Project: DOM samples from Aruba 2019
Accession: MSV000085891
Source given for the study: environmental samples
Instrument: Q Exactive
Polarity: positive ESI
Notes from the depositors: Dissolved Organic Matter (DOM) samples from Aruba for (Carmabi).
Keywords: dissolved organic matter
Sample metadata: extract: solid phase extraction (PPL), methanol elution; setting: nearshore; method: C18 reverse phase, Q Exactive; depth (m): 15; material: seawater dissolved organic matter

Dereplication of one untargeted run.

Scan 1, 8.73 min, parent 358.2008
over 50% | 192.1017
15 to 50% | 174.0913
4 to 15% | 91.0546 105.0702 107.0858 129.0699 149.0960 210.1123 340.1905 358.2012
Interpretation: The ion is C21H28NO4+.
Peaks: m/z 358.2012 C21H28NO4+ precursor | m/z 340.1905 C21H26NO3+ | m/z 210.1123 C11H16NO3+ | m/z 192.1017 C11H14NO2+ | m/z 174.0913 C11H12NO+ | m/z 149.0960 C10H13O+ | m/z 129.0699 C10H9+ | m/z 107.0858 C8H11+ | m/z 105.0702 C8H9+ | m/z 91.0546 C7H7+

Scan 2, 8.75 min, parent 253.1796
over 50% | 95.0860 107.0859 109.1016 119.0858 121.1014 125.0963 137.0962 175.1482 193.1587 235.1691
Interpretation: The ion is C15H25O3+.
Peaks: m/z 235.1691 C15H23O2+ | m/z 193.1587 C13H21O+ | m/z 175.1482 C13H19+ | m/z 137.0962 C9H13O+ | m/z 125.0963 C8H13O+ | m/z 121.1014 C9H13+ | m/z 119.0858 C9H11+ | m/z 109.1016 C8H13+ | m/z 107.0859 C8H11+ | m/z 95.0860 C7H11+

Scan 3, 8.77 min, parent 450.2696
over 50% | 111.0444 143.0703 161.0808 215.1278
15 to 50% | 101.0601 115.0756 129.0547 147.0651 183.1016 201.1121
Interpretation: Likely formula C21H36O9 ([M+NH4]+, ion C21H40NO9+).
Peaks: m/z 215.1278 C11H19O4+ | m/z 201.1121 C10H17O4+ | m/z 183.1016 C10H15O3+ | m/z 161.0808 C7H13O4+ | m/z 147.0651 C6H11O4+ | m/z 143.0703 C7H11O3+ | m/z 129.0547 C6H9O3+ | m/z 115.0756 C6H11O2+ | m/z 111.0444 C6H7O2+ | m/z 101.0601 C5H9O2+

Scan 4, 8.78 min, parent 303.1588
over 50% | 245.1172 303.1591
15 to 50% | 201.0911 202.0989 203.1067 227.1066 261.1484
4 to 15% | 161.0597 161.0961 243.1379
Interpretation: The ion is C18H23O4+.
Peaks: m/z 303.1591 C18H23O4+ precursor | m/z 261.1484 C16H21O3+ | m/z 245.1172 C15H17O3+ | m/z 243.1379 C16H19O2+ | m/z 227.1066 C15H15O2+ | m/z 203.1067 C13H15O2+ | m/z 202.0989 C13H14O2+• | m/z 201.0911 C13H13O2+ | m/z 161.0961 C11H13O+ | m/z 161.0597 C10H9O2+

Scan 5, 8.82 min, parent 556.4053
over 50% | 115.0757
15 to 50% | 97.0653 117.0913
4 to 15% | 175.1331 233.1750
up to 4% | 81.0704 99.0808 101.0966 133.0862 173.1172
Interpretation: Likely formula C27H54O10 ([M+NH4]+, ion C27H58NO10+).
Peaks: m/z 233.1750 C12H25O4+ | m/z 175.1331 C9H19O3+ | m/z 117.0913 C6H13O2+ | m/z 115.0757 C6H11O2+ | m/z 97.0653 C6H9O+

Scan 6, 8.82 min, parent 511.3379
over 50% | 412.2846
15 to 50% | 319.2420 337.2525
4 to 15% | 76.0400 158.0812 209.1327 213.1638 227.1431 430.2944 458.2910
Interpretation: Likely formula C27H43NO7 ([M+NH4]+, ion C27H47N2O7+).
Peaks: m/z 458.2910 C27H40NO5+ | m/z 412.2846 C26H38NO3+ | m/z 337.2525 C24H33O+ | m/z 319.2420 C24H31+ | m/z 227.1431 C16H19O+ | m/z 213.1638 C16H21+ | m/z 209.1327 C16H17+ | m/z 158.0812 C7H12NO3+ | m/z 76.0400 C2H6NO2+

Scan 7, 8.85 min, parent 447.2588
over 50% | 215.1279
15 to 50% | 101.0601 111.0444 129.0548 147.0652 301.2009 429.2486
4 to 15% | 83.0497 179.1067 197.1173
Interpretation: Likely formula C22H38O9 ([M+H]+, ion C22H39O9+). Class: Carboxylic acids and derivatives.
Peaks: m/z 429.2486 C22H37O8+ | m/z 301.2009 C16H29O5+ | m/z 215.1279 C11H19O4+ | m/z 197.1173 C11H17O3+ | m/z 179.1067 C11H15O2+ | m/z 147.0652 C6H11O4+ | m/z 129.0548 C6H9O3+ | m/z 111.0444 C6H7O2+ | m/z 101.0601 C5H9O2+ | m/z 83.0497 C5H7O+

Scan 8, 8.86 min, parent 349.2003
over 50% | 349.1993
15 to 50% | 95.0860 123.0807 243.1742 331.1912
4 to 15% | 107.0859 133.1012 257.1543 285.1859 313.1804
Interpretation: No annotation.

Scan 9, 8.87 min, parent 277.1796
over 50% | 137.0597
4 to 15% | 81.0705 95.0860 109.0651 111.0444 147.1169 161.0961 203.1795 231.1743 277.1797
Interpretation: The ion is C17H25O3+.
Peaks: m/z 277.1797 C17H25O3+ precursor | m/z 231.1743 C16H23O+ | m/z 203.1795 C15H23+ | m/z 161.0961 C11H13O+ | m/z 147.1169 C11H15+ | m/z 137.0597 C8H9O2+ | m/z 111.0444 C6H7O2+ | m/z 109.0651 C7H9O+ | m/z 95.0860 C7H11+ | m/z 81.0705 C6H9+

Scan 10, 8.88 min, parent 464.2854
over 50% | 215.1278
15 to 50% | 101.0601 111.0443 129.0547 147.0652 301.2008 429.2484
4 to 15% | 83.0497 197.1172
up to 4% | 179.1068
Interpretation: Likely formula C22H38O9 ([M+NH4]+, ion C22H42NO9+). Class: Carboxylic acids and derivatives.
Peaks: m/z 429.2484 C22H37O8+ | m/z 301.2008 C16H29O5+ | m/z 215.1278 C11H19O4+ | m/z 197.1172 C11H17O3+ | m/z 147.0652 C6H11O4+ | m/z 129.0547 C6H9O3+ | m/z 111.0443 C6H7O2+ | m/z 101.0601 C5H9O2+ | m/z 83.0497 C5H7O+

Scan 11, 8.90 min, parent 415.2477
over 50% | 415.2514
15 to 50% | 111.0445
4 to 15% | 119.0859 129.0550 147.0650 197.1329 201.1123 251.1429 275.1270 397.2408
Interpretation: Unassigned.

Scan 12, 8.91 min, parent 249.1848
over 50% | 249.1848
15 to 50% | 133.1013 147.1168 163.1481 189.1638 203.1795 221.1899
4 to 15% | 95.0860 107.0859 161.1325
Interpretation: The ion is C16H25O2+.
Peaks: m/z 249.1848 C16H25O2+ precursor | m/z 221.1899 C15H25O+ | m/z 203.1795 C15H23+ | m/z 189.1638 C14H21+ | m/z 163.1481 C12H19+ | m/z 161.1325 C12H17+ | m/z 147.1168 C11H15+ | m/z 133.1013 C10H13+ | m/z 107.0859 C8H11+ | m/z 95.0860 C7H11+
